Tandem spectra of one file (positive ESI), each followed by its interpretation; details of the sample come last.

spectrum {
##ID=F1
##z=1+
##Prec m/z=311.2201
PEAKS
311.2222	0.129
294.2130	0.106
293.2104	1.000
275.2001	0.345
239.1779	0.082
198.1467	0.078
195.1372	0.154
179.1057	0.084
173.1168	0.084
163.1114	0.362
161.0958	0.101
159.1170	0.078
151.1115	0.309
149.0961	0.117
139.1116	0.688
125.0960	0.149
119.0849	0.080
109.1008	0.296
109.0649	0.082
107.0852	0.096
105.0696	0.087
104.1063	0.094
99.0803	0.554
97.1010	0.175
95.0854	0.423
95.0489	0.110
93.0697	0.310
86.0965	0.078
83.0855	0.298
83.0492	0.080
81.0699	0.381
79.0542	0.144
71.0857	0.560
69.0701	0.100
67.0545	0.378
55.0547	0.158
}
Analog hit: FA 18:3;O | [M+H]+ | delta +15.9949 | +O. Likely C18H30O4, observed as [M+H]+. Treat the relationship as a lead only. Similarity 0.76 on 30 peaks. RT 280 s.
Peak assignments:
- 311.2222 C18H31O4+ (precursor)
- 293.2104 C18H29O3+ (H2O lost)
- 195.1372 C12H19O2+
- 179.1057 C11H15O2+
- 163.1114 C11H15O+
- 161.0958 C11H13O+
- 159.1170 C12H15+
- 151.1115 C10H15O+
- 149.0961 C10H13O+
- 139.1116 C9H15O+
- 125.0960 C8H13O+
- 119.0849 C9H11+
- 109.1008 C8H13+
- 109.0649 C7H9O+
- 107.0852 C8H11+
- 105.0696 C8H9+
- 99.0803 C6H11O+
- 97.1010 C7H13+
- 95.0854 C7H11+
- 95.0489 C6H7O+
- 93.0697 C7H9+
- 83.0855 C6H11+
- 83.0492 C5H7O+
- 81.0699 C6H9+
- 79.0542 C6H7+
- 71.0857 C5H11+
- 69.0701 C5H9+
- 67.0545 C5H7+
- 55.0547 C4H7+

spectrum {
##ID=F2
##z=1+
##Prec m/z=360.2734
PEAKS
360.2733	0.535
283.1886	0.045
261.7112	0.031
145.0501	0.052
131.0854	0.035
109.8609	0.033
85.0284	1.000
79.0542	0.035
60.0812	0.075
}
Lipid: CAR 12:0;O (C19H37NO5, [M+H]+). RT 279 s.
Peak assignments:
- 360.2733 C19H38NO5+ (precursor)
- 145.0501 C6H9O4+
- 85.0284 C4H5O2+
- 60.0812 C3H10N+

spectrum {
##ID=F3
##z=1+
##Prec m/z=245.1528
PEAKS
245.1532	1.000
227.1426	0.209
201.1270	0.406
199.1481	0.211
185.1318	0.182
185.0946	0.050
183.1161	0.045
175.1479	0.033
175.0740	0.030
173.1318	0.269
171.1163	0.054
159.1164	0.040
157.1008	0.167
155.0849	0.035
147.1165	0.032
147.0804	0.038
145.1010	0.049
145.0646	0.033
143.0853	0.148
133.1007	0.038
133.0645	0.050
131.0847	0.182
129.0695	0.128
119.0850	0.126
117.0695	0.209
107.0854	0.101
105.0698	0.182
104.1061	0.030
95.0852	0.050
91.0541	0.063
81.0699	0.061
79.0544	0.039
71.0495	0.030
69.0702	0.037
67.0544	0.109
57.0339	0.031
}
Ion formula C16H21O2+; adduct and structure open. Confidence 1.00. RT 273 s.
Peak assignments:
- 245.1532 C16H21O2+ (precursor)
- 227.1426 C16H19O+ (H2O lost)
- 201.1270 C14H17O+ (C2H4O lost)
- 199.1481 C15H19+ (CH2O2 lost)
- 185.1318 C14H17+ (C2H4O2 lost)
- 183.1161 C14H15+ (C2H6O2 lost)
- 175.1479 C13H19+ (C3H2O2 lost)
- 173.1318 C13H17+ (C3H4O2 lost)
- 171.1163 C13H15+ (C3H6O2 lost)
- 159.1164 C12H15+ (C4H6O2 lost)
- 157.1008 C12H13+ (C4H8O2 lost)
- 155.0849 C12H11+ (C4H10O2 lost)
- 147.1165 C11H15+ (C5H6O2 lost)
- 147.0804 C10H11O+ (C6H10O lost)
- 145.1010 C11H13+
- 145.0646 C10H9O+
- 143.0853 C11H11+
- 133.1007 C10H13+
- 133.0645 C9H9O+
- 131.0847 C10H11+
- 129.0695 C10H9+
- 119.0850 C9H11+
- 117.0695 C9H9+
- 107.0854 C8H11+
- 105.0698 C8H9+
- 95.0852 C7H11+
- 91.0541 C7H7+
- 81.0699 C6H9+
- 79.0544 C6H7+
- 71.0495 C4H7O+
- 69.0702 C5H9+
- 67.0544 C5H7+
- 57.0339 C3H5O+

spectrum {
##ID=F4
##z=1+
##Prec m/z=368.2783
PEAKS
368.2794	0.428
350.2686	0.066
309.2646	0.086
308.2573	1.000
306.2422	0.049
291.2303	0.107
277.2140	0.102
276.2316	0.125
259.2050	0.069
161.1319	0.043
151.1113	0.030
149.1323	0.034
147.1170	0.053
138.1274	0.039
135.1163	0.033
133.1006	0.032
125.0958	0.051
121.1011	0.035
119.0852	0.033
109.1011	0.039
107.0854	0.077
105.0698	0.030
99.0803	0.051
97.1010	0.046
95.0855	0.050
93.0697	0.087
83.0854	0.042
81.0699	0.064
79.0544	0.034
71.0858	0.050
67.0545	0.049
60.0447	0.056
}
Ion formula C21H38NO4+; adduct and structure open. Confidence 1.00. RT 289 s.
Peak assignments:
- 368.2794 C21H38NO4+ (precursor)
- 350.2686 C21H36NO3+ (H2O lost)
- 308.2573 C19H34NO2+ (C2H4O2 lost)
- 306.2422 C19H32NO2+ (C2H6O2 lost)
- 291.2303 C19H31O2+ (C2H7NO2 lost)
- 276.2316 C18H30NO+ (C3H8O3 lost)
- 259.2050 C18H27O+
- 161.1319 C12H17+
- 147.1170 C11H15+
- 125.0958 C8H13O+
- 107.0854 C8H11+
- 99.0803 C6H11O+
- 97.1010 C7H13+
- 95.0855 C7H11+
- 93.0697 C7H9+
- 83.0854 C6H11+
- 81.0699 C6H9+
- 71.0858 C5H11+
- 67.0545 C5H7+
- 60.0447 C2H6NO+

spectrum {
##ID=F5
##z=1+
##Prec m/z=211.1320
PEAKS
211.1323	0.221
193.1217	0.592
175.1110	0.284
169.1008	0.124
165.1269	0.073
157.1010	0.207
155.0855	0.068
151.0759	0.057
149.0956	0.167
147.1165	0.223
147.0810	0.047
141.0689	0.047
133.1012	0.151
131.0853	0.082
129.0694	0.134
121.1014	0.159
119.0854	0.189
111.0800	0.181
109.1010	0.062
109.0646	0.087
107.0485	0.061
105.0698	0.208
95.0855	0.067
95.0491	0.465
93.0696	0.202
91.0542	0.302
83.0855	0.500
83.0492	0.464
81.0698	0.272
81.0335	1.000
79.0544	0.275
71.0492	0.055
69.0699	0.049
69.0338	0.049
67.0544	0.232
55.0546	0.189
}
Ion formula C12H19O3+; adduct and structure open. Confidence 1.00. RT 280 s.
Peak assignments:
- 211.1323 C12H19O3+ (precursor)
- 193.1217 C12H17O2+ (H2O lost)
- 175.1110 C12H15O+ (2 H2O lost)
- 165.1269 C11H17O+ (CH2O2 lost)
- 157.1010 C12H13+ (3 H2O lost)
- 151.0759 C9H11O2+ (C3H8O lost)
- 149.0956 C10H13O+ (C2H6O2 lost)
- 147.1165 C11H15+ (CH2O2 + H2O lost)
- 147.0810 C10H11O+ (C2H8O2 lost)
- 141.0689 C11H9+ (CH10O3 lost)
- 133.1012 C10H13+ (C2H6O3 lost)
- 131.0853 C10H11+ (C2H8O3 lost)
- 129.0694 C10H9+ (C2H10O3 lost)
- 121.1014 C9H13+ (C3H6O3 lost)
- 119.0854 C9H11+ (C3H8O3 lost)
- 111.0800 C7H11O+
- 109.1010 C8H13+
- 109.0646 C7H9O+
- 107.0485 C7H7O+
- 105.0698 C8H9+
- 95.0855 C7H11+
- 95.0491 C6H7O+
- 93.0696 C7H9+
- 91.0542 C7H7+
- 83.0855 C6H11+
- 83.0492 C5H7O+
- 81.0698 C6H9+
- 81.0335 C5H5O+
- 79.0544 C6H7+
- 71.0492 C4H7O+
- 69.0699 C5H9+
- 69.0338 C4H5O+
- 67.0544 C5H7+
- 55.0546 C4H7+

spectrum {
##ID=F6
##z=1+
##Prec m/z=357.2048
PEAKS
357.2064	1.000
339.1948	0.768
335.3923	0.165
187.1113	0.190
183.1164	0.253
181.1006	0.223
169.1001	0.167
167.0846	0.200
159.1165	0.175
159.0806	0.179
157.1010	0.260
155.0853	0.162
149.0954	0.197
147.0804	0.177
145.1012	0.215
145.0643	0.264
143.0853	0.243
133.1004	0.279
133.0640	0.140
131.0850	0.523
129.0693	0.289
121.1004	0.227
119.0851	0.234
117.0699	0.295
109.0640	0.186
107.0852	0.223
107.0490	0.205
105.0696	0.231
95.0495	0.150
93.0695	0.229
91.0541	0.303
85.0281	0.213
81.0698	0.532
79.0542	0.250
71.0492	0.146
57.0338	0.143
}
Ion formula C22H29O4+; adduct and structure open. Confidence 1.00. RT 270 s.
Peak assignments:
- 357.2064 C22H29O4+ (precursor)
- 339.1948 C22H27O3+ (H2O lost)
- 187.1113 C13H15O+
- 183.1164 C14H15+
- 181.1006 C14H13+
- 169.1001 C13H13+
- 167.0846 C13H11+
- 159.1165 C12H15+
- 159.0806 C11H11O+
- 157.1010 C12H13+
- 155.0853 C12H11+
- 149.0954 C10H13O+
- 147.0804 C10H11O+
- 145.1012 C11H13+
- 145.0643 C10H9O+
- 143.0853 C11H11+
- 133.1004 C10H13+
- 133.0640 C9H9O+
- 131.0850 C10H11+
- 129.0693 C10H9+
- 121.1004 C9H13+
- 119.0851 C9H11+
- 117.0699 C9H9+
- 109.0640 C7H9O+
- 107.0852 C8H11+
- 107.0490 C7H7O+
- 105.0696 C8H9+
- 95.0495 C6H7O+
- 93.0695 C7H9+
- 91.0541 C7H7+
- 85.0281 C4H5O2+
- 81.0698 C6H9+
- 79.0542 C6H7+
- 71.0492 C4H7O+
- 57.0338 C3H5O+

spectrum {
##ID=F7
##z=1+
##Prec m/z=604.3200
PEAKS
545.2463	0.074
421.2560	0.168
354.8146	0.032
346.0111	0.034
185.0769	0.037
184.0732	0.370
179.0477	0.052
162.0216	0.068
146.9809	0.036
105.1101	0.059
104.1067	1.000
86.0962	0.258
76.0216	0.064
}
Ion formula C27H52NNaO10P+; adduct and structure open. Another ion of the same compound would help confirm this. Confidence 0.93. RT 288 s.
Peak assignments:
- 545.2463 C24H43NaO10P+ (C3H9N lost)
- 104.1067 C5H14NO+
- 86.0962 C5H12N+

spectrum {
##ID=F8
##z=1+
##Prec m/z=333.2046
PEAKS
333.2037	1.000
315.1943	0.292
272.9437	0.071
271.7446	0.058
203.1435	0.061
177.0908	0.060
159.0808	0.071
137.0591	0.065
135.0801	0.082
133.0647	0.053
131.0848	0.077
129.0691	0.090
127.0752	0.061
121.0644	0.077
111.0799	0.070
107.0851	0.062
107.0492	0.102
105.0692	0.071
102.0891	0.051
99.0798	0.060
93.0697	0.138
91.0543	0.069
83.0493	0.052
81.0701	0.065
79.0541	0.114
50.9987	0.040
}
Ion formula C20H29O4+; adduct and structure open. Confidence 1.00. RT 272 s.
Peak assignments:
- 333.2037 C20H29O4+ (precursor)
- 315.1943 C20H27O3+ (H2O lost)
- 203.1435 C14H19O+
- 177.0908 C11H13O2+
- 159.0808 C11H11O+
- 137.0591 C8H9O2+
- 135.0801 C9H11O+
- 133.0647 C9H9O+
- 131.0848 C10H11+
- 129.0691 C10H9+
- 127.0752 C7H11O2+
- 121.0644 C8H9O+
- 111.0799 C7H11O+
- 107.0851 C8H11+
- 107.0492 C7H7O+
- 105.0692 C8H9+
- 99.0798 C6H11O+
- 93.0697 C7H9+
- 91.0543 C7H7+
- 83.0493 C5H7O+
- 81.0701 C6H9+
- 79.0541 C6H7+

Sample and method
Sample origin: Mus musculus
Acquired on: Q Exactive
Preparation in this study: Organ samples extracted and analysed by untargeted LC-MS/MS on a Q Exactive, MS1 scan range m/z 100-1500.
Sample metadata: sex: female
Dataset: ABX 3D Mouse Plates 22-28
Repository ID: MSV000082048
